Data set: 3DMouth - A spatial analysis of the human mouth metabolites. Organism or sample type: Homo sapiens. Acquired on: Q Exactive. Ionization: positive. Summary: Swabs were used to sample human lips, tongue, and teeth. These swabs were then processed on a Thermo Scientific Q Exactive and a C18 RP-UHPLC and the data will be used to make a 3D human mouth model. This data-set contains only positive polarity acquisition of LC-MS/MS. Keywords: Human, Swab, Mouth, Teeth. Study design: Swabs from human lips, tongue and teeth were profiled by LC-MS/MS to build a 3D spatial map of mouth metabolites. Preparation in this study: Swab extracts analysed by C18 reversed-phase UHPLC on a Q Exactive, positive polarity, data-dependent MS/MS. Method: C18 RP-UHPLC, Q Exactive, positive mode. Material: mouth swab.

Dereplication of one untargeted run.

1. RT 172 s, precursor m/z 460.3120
major (> 20 %): [103.076 [C5H11O2+] / 114.092 / 147.102 [C7H15O3+]]
minor (≤ 20 %): [89.060 [C4H9O2+] / 104.079 / 123.092 / 133.086 [C6H13O3+] / 148.105 / 149.071 / 460.311 [C20H46NO10+ (precursor)]]
What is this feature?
The ion is C20H46NO10+. Class: Organooxygen compounds. (p = 0.98)

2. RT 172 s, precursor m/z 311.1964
major (> 20 %): [83.086 [C6H11+] / 149.107 [C9H13N2+] / 193.097 [C10H13N2O2+] / 211.108 [C10H15N2O3+]]
minor (≤ 20 %): [149.071 / 167.118 [C9H15N2O+] / 175.087 / 194.101 / 212.111 / 293.186 [C16H25N2O3+ (H2O lost)]]
What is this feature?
C16H27N2O4+; most likely C16H26N2O4 as [M+H]+. No structure assigned. Class: Benzene and substituted derivatives. (p = 0.98)

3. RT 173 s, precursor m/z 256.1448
major (> 20 %): [108.081 [C7H10N+] / 123.092 [C7H11N2+]]
minor (≤ 20 %): [106.065 / 109.084 / 114.092 [C6H12NO+] / 121.076 / 149.071 [C8H9N2O+] / 158.118 / 245.186 / 256.144 [C15H18N3O+ (precursor)]]
What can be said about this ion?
C15H18N3O+; most likely C15H17N3O as [M+H]+. No structure assigned. Class: Benzene and substituted derivatives. (p = 0.99)

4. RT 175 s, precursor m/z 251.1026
major (> 20 %): [175.050 [C9H7N2O2+ (C3H8O2 lost)] / 193.061 [C9H9N2O3+ (C3H6O lost)] / 251.102 [C12H15N2O4+ (precursor)]]
minor (≤ 20 %): [123.092 [C7H11N2+] / 147.055 [C8H7N2O+] / 149.071 [C8H9N2O+] / 176.054 / 189.102 [C11H13N2O+ (CH2O3 lost)] / 207.113 [C11H15N2O2+ (CO2 lost)] / 215.081 [C12H11N2O2+ (2 H2O lost)]]
Identity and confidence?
C12H15N2O4+; most likely C12H14N2O4 as [M+H]+. No structure assigned. (p = 0.97)

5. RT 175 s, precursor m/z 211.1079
major (> 20 %): [83.086 [C6H11+] / 112.112 [C7H14N+ (C3HNO3 lost)] / 123.092 [C7H11N2+ (C3H4O3 lost)] / 130.123 / 149.107 [C9H13N2+ (CH2O3 lost)] / 193.097 [C10H13N2O2+ (H2O lost)] / 211.108 [C10H15N2O3+ (precursor)]]
minor (≤ 20 %): [149.071 [C8H9N2O+ (C2H6O2 lost)] / 167.037 / 175.087 [C10H11N2O+ (2 H2O lost)]]
Which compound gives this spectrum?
C10H15N2O3+; most likely C10H14N2O3 as [M+H]+. No structure assigned. (p = 0.97)

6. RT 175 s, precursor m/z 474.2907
major (> 20 %): [89.060 [C4H9O2+] / 103.076 [C5H11O2+] / 133.086 [C6H13O3+] / 147.102 [C7H15O3+]]
minor (≤ 20 %): [123.092 / 149.071 / 167.082 / 177.112 [C8H17O4+] / 205.107 [C9H17O5+] / 429.269 [C19H41O10+ (CH3NO lost)]]
Best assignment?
C20H44NO11+; most likely C20H40O11 as [M+NH4]+. No structure assigned. Class: Carboxylic acids and derivatives. (p = 0.93).
Candidates for C20H40O11 [M+NH4]+, with the chance of each: COCCOCCOCCOCCOCCOCCOCCOCCOCCOC=O (0.38) | COCCOCCOCCOCCOCCOCCOCCOCCOCCC(=O)O (0.30) | not listed (0.32)

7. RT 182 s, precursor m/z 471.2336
major (> 20 %): [111.044 [C6H7O2+] / 149.071 [C8H9N2O+] / 155.070 / 173.081 / 193.097 [C10H13N2O2+] / 217.107 [C10H17O5+]]
minor (≤ 20 %): [218.110 / 259.108 [C14H15N2O3+] / 261.133 [C12H21O6+] / 365.170 [C18H25N2O6+]]
Which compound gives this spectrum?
C22H35N2O9+; most likely C22H34N2O9 as [M+H]+. No structure assigned. (p = 0.96)

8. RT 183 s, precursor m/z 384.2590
major (> 20 %): [89.060 [C4H9O2+] / 133.086 [C6H13O3+]]
minor (≤ 20 %): [87.045 [C4H7O2+] / 131.070 [C6H11O3+] / 134.089 / 177.112 [C8H17O4+] / 219.076 / 221.138 [C10H21O5+] / 327.201 [C14H31O8+ (C3H7N lost)] / 384.259 [C17H38NO8+ (precursor)]]
Best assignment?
C17H38NO8+; most likely C17H34O8 as [M+NH4]+. No structure assigned. Class: Organooxygen compounds. (p = 0.92).
Candidates for C17H34O8 [M+NH4]+, with the chance of each: C=C(C)OCCOCCOCCOCCOCCOCCOCCO (0.20) | CC1(C)OCCOCCOCCOCCOCCOCCOCCO1 (in silico) (0.15) | not listed (0.65)

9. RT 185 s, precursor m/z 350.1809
major (> 20 %): [111.044 [C6H7O2+] / 155.070 / 173.081 / 217.107 [C10H17O5+] / 333.154 [C15H25O8+ (NH3 lost)]]
minor (≤ 20 %): [129.055 [C6H9O3+] / 185.081 [C9H13O4+] / 218.110 / 227.091 / 261.133 [C12H21O6+ (C3H7NO2 lost)]]
What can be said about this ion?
C15H28NO8+; most likely C15H24O8 as [M+NH4]+. No structure assigned. (p = 0.99)

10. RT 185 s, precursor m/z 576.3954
major (> 20 %): [89.060 [C4H9O2+] / 103.076 [C5H11O2+] / 133.086 [C6H13O3+] / 147.101 [C7H15O3+] / 193.097 / 576.395 [C26H58NO12+ (precursor)]]
minor (≤ 20 %): [104.079 / 149.071 / 177.112 [C8H17O4+] / 429.269 [C19H41O10+]]
Which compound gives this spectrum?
The ion is C26H58NO12+. Class: Organooxygen compounds. (p = 0.92)

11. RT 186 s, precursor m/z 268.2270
major (> 20 %): [112.112 [C7H14N+] / 186.149 [C10H20NO2+ (C6H10 lost)] / 268.227 [C16H30NO2+ (precursor)]]
minor (≤ 20 %): [83.086 [C6H11+] / 86.061 [C4H8NO+] / 104.071 [C4H10NO2+] / 175.050 / 187.152 / 193.061 / 194.190 [C13H24N+ (C3H6O2 lost)]]
Which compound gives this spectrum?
The ion is C16H30NO2+. (p = 0.99)

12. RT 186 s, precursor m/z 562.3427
major (> 20 %): [89.060 [C4H9O2+] / 103.076 [C5H11O2+] / 133.086 [C6H13O3+] / 147.102 [C7H15O3+]]
minor (≤ 20 %): [104.080 / 117.055 [C5H9O3+] / 149.073 / 177.112 [C8H17O4+] / 205.107 [C9H17O5+] / 562.343 [C24H52NO13+ (precursor)]]
What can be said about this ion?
C24H52NO13+; most likely C24H48O13 as [M+NH4]+. No structure assigned. Class: Carboxylic acids and derivatives. (p = 0.91).
Candidates for C24H48O13 [M+NH4]+, with the chance of each: COCCOCCOCCOCCOCCOCCOCCOCCOCCOCCOCCC(=O)O (0.16) | COCCOCCOCCOCCOCCOCCOCCOCCOCCOCCOCC(=O)OC (0.15) | COCCOCCOCCOCCOCCOCCOCCOCCOCCOCCOCCOC=O (in silico) (0.13) | not listed (0.56)
